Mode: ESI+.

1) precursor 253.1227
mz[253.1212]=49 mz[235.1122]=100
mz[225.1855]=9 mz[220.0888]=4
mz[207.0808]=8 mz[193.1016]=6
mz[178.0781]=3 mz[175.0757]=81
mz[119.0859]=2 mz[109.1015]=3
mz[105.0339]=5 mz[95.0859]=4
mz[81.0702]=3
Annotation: Likely formula C17H16O2 ([M+H]+, ion C17H17O2+). Estimated probability 0.99. Elutes at 9.8 min.
Peak assignments: 105.0339 = C7H5O+ | 175.0757 = C11H11O2+ | 193.1016 = C15H13+ | 207.0808 = C15H11O+ | 235.1122 = C17H15O+ | 253.1212 = C17H17O2+ precursor

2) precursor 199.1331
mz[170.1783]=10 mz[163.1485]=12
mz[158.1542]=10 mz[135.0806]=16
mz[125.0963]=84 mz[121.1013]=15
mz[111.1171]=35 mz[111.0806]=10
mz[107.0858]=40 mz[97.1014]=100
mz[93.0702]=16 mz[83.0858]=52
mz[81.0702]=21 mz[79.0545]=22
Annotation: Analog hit: Azelaic acid | O=C(O)CCCCCCCC(=O)O | [M+H-H2O]+ | delta +28.0313 | +C2H4. (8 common, 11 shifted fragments) That gives C11H19O3+. The link is tentative. Elutes at 9.8 min.
Peak assignments: 79.0545 = C6H7+ | 81.0702 = C6H9+ | 83.0858 = C6H11+ | 93.0702 = C7H9+ | 97.1014 = C7H13+ | 107.0858 = C8H11+ | 111.0806 = C7H11O+ | 111.1171 = C8H15+ | 121.1013 = C9H13+ | 125.0963 = C8H13O+ | 135.0806 = C9H11O+

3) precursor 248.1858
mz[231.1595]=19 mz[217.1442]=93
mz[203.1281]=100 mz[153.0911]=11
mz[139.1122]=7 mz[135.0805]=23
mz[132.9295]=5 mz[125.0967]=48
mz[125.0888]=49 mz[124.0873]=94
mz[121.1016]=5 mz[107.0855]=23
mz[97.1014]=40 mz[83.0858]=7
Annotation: Likely formula C12H22O4 ([M+NH4]+, ion C12H26NO4+). Estimated probability 0.92. Elutes at 9.8 min.
Structure candidates for C12H22O4 [M+NH4]+, most likely first: 0.22 9-O-ethyl 1-O-methyl nonanedioate, CCOC(=O)CCCCCCCC(=O)OC | 0.05 10-ethoxy-10-oxodecanoic acid, CCOC(=O)CCCCCCCCC(=O)O | 0.73 other
Peak assignments: 83.0858 = C6H11+ | 97.1014 = C7H13+ | 107.0855 = C8H11+ | 121.1016 = C9H13+ | 125.0967 = C8H13O+ | 135.0805 = C9H11O+ | 139.1122 = C9H15O+ | 153.0911 = C9H13O2+ | 203.1281 = C10H19O4+ | 217.1442 = C11H21O4+ | 231.1595 = C12H23O4+

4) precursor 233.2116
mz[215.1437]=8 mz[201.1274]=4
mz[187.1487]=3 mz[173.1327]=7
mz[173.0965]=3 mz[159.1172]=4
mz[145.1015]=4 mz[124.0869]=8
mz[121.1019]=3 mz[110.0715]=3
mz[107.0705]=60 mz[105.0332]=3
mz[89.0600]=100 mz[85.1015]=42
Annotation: Likely formula C13H28O3 ([M+H]+, ion C13H29O3+). Estimated probability 0.98. Elutes at 10.0 min.
Structure candidates for C13H28O3 [M+H]+, most likely first: 0.27 2-(2-nonoxyethoxy)ethanol, CCCCCCCCCOCCOCCO | 0.10 2-[2-(7-methyloctoxy)ethoxy]ethanol, CC(C)CCCCCCOCCOCCO | 0.63 other
Peak assignments: 85.1015 = C6H13+ | 107.0705 = C4H11O3+

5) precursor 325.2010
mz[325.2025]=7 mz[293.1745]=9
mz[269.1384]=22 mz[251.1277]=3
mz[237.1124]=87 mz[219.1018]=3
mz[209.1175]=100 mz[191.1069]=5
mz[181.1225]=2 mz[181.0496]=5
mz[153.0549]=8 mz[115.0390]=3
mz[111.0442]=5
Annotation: Tentative composition C18H29O5+. Estimated probability 0.84. Elutes at 10.1 min.
Peak assignments: 111.0442 = C6H7O2+ | 153.0549 = C8H9O3+ | 181.0496 = C9H9O4+ | 191.1069 = C12H15O2+ | 209.1175 = C12H17O3+ | 237.1124 = C13H17O4+ | 269.1384 = C14H21O5+ | 293.1745 = C17H25O4+ | 325.2025 = C18H29O5+ precursor

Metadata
Source given for the study: environmental samples
Mass spectrometer: Q-Exactive
Preparation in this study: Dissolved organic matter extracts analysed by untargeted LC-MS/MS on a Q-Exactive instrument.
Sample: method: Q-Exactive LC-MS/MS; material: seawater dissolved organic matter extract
Dataset: DOM Scripps Pier - 02162016
MassIVE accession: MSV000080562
